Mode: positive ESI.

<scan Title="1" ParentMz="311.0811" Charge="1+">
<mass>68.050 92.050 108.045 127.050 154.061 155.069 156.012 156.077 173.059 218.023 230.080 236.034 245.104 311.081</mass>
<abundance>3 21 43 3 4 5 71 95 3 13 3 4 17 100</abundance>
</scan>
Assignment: Neutral formula C12H14N4O4S ([M+H]+); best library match Sulfadimethoxine, SMILES O=S(=O)(Nc1cc(OC)nc(OC)n1)c1ccc(N)cc1. The isomer Sulfadoxine (COc1ncnc(NS(=O)(=O)c2ccc(N)cc2)c1OC) fits about as well. Eluted at 217 s.
Peak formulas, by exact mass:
  92.050 C6H6N+
  108.045 C6H6NO+
  127.050 C5H7N2O2+
  154.061 C6H8N3O2+
  156.012 C6H6NO2S+
  156.077 C6H10N3O2+
  218.023 C6H8N3O4S+
  245.104 C12H13N4O2+
  311.081 C12H15N4O4S+ precursor

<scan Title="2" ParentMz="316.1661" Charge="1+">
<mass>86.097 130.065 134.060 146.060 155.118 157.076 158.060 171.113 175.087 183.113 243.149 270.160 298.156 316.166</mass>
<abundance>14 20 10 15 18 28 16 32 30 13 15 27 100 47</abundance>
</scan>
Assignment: C17H21N3O3, [M+H]+, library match (level 2). SMILES CC(C)CC1NC(=O)C2CC3(O)c4ccccc4NC3N2C1=O A positional isomer or stereoisomer could give the same spectrum. Eluted at 200 s.
Peak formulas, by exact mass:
  86.097 C5H12N+
  130.065 C9H8N+
  134.060 C8H8NO+
  146.060 C9H8NO+
  155.118 C8H15N2O+
  157.076 C10H9N2+
  158.060 C10H8NO+
  171.113 C8H15N2O2+
  175.087 C10H11N2O+
  183.113 C9H15N2O2+
  243.149 C15H19N2O+
  270.160 C16H20N3O+
  298.156 C17H20N3O2+
  316.166 C17H22N3O3+ precursor

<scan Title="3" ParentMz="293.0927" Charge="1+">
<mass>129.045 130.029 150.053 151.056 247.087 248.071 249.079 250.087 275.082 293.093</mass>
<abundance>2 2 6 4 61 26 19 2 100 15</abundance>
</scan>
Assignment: C17H13N2O3+; most likely C17H12N2O3 as [M+H]+. No structure assigned. Eluted at 224 s.
Peak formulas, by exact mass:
  247.087 C16H11N2O+
  248.071 C16H10NO2+
  249.079 C16H11NO2+•
  275.082 C17H11N2O2+
  293.093 C17H13N2O3+ precursor

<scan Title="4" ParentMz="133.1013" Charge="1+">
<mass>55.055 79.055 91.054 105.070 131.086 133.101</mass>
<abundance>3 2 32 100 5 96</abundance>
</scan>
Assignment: Composition C10H13+; not identified further. Eluted at 227 s.
Peak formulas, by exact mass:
  91.054 C7H7+
  105.070 C8H9+
  133.101 C10H13+ precursor

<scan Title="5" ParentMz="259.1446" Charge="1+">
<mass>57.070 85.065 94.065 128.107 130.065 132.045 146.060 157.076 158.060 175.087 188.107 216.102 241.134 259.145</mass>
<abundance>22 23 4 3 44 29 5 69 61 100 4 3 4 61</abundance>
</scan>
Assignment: Level 3: related to the [M+H]+ ion of C5:0 Serotonin, CCCCC(=O)NCCc1c[nH]c2ccc(O)cc12, with -H2 (-2.0157 Da). Ion C15H19N2O2+, neutral C15H18N2O2. Most simply two fewer hydrogens (one more ring or double bond), position undetermined. The formula is firmer than the structure. Eluted at 208 s.
Peak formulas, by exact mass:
  57.070 C4H9+
  85.065 C5H9O+
  130.065 C9H8N+
  132.045 C8H6NO+
  157.076 C10H9N2+
  158.060 C10H8NO+
  175.087 C10H11N2O+
  241.134 C15H17N2O+
  259.145 C15H19N2O2+ precursor

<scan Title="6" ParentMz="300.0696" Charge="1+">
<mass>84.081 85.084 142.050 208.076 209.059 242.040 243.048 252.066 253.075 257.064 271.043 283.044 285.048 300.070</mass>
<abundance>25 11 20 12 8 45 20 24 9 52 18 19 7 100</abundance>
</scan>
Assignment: Composition C16H14NO3S+; not identified further. Eluted at 240 s.
Peak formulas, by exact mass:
  142.050 C6H8NO3+
  208.076 C14H10NO+
  209.059 C14H9O2+
  242.040 C14H10O2S+•
  243.048 C14H11O2S+
  252.066 C15H10NO3+
  257.064 C15H13O2S+
  271.043 C15H11O3S+
  300.070 C16H14NO3S+ precursor

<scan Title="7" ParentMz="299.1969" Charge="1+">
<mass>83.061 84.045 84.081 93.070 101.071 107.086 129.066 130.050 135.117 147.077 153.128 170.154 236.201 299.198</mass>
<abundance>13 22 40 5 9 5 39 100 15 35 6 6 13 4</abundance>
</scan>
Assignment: Composition C15H27N2O4+; not identified further. Eluted at 250 s.
Peak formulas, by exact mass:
  83.061 C4H7N2+
  84.045 C4H6NO+
  84.081 C5H10N+
  93.070 C7H9+
  101.071 C4H9N2O+
  107.086 C8H11+
  129.066 C5H9N2O2+
  130.050 C5H8NO3+
  135.117 C10H15+
  147.077 C5H11N2O3+
  153.128 C10H17O+
  170.154 C10H20NO+
  299.198 C15H27N2O4+ precursor

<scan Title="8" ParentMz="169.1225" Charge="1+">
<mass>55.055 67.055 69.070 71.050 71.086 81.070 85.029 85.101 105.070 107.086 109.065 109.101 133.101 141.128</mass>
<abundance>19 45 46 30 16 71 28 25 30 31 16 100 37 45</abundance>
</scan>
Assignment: Composition C10H17O2+; not identified further. Eluted at 226 s.
Peak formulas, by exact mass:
  55.055 C4H7+
  67.055 C5H7+
  69.070 C5H9+
  71.050 C4H7O+
  71.086 C5H11+
  81.070 C6H9+
  85.029 C4H5O2+
  85.101 C6H13+
  105.070 C8H9+
  107.086 C8H11+
  109.065 C7H9O+
  109.101 C8H13+
  133.101 C10H13+
  141.128 C9H17O+

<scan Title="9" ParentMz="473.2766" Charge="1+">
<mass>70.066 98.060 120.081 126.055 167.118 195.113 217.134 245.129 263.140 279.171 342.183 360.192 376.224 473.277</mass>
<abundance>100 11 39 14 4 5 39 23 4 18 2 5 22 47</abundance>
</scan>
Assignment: C25H37N4O5+; most likely C25H36N4O5 as [M+H]+. No structure assigned. Eluted at 226 s.
Peak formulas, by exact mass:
  70.066 C4H8N+
  98.060 C5H8NO+
  120.081 C8H10N+
  126.055 C6H8NO2+
  195.113 C10H15N2O2+
  217.134 C13H17N2O+
  245.129 C14H17N2O2+
  279.171 C15H23N2O3+
  360.192 C19H26N3O4+
  376.224 C20H30N3O4+
  473.277 C25H37N4O5+ precursor
Structure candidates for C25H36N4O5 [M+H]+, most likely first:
  CC(C)CC(NC(=O)C(Cc1ccccc1)NC(=O)C1CCCN1C(=O)C1CCCN1)C(=O)O (in silico) (0.16)
  CCC(C)C(NC(=O)C(Cc1ccccc1)NC(=O)C1CCCN1C(=O)C1CCCN1)C(=O)O (in silico) (0.07)
  none of these (0.77)

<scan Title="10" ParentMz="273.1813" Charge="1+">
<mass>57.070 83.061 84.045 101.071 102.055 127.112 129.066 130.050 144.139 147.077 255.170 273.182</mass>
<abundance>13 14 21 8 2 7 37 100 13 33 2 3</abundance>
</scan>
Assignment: [M+H]+ of C13H24N2O4; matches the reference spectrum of CCCCCCCC(=O)NC(CCC(N)=O)C(=O)O. Eluted at 219 s.
Peak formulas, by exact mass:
  57.070 C4H9+
  83.061 C4H7N2+
  84.045 C4H6NO+
  101.071 C4H9N2O+
  102.055 C4H8NO2+
  127.112 C8H15O+
  129.066 C5H9N2O2+
  130.050 C5H8NO3+
  144.139 C8H18NO+
  147.077 C5H11N2O3+
  255.170 C13H23N2O3+
  273.182 C13H25N2O4+ precursor

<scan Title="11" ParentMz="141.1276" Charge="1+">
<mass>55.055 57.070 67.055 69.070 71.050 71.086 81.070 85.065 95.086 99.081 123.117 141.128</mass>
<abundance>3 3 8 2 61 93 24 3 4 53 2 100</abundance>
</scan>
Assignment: Composition C9H17O+; not identified further. Eluted at 227 s.
Peak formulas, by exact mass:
  67.055 C5H7+
  71.050 C4H7O+
  71.086 C5H11+
  81.070 C6H9+
  95.086 C7H11+
  99.081 C6H11O+
  141.128 C9H17O+ precursor

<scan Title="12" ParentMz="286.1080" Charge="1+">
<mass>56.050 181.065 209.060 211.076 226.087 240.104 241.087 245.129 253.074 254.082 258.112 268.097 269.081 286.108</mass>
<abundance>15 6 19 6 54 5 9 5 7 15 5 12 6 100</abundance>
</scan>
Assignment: Composition C16H16NO4+; not identified further. Eluted at 240 s.
Peak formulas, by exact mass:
  56.050 C3H6N+
  181.065 C13H9O+
  209.060 C14H9O2+
  211.076 C14H11O2+
  226.087 C14H12NO2+
  241.087 C15H13O3+
  253.074 C15H11NO3+•
  254.082 C15H12NO3+
  268.097 C16H14NO3+
  269.081 C16H13O4+
  286.108 C16H16NO4+ precursor

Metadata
Study organism: Bacteria
Mass spectrometer: Q Exactive
Preparation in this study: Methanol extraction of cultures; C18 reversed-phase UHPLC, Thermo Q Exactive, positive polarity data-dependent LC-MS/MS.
Strain: JB182
Treatment: iron added
Dataset: Cheese culture extracts 20190516
Keywords: cheese, bacteria, siderophore
